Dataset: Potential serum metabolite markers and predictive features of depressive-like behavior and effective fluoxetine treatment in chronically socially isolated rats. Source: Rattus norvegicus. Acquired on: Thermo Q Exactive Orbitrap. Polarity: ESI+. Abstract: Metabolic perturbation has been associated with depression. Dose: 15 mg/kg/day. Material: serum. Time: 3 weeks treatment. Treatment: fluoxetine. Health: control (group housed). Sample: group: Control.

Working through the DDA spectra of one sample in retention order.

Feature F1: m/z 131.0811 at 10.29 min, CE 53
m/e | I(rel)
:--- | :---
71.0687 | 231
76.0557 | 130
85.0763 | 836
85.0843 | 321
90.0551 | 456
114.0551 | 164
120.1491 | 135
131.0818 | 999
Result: Ion formula C5H11N2O2+; adduct and structure open. Class: Carboxylic acids and derivatives. (p = 1.00).
Peaks: m/z 131.0818 precursor; m/z 114.0551 C5H8NO2+ loss of NH3; m/z 90.0551 C3H8NO2+ loss of C2H3N; m/z 85.0763 C4H9N2+ loss of CH2O2

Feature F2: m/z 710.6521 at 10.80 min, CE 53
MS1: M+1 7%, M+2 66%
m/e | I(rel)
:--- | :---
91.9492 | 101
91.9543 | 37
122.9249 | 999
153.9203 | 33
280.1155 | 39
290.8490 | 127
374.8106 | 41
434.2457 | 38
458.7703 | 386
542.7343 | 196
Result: No annotation.

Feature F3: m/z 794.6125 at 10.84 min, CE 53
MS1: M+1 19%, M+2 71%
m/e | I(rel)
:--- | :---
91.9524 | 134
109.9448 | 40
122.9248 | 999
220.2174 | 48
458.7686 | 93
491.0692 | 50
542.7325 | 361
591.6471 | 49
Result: No confident match or formula.

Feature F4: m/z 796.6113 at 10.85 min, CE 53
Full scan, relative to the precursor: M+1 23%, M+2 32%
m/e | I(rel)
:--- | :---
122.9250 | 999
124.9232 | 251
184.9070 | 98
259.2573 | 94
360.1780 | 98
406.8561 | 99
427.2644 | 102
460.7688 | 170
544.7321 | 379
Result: No confident match or formula.
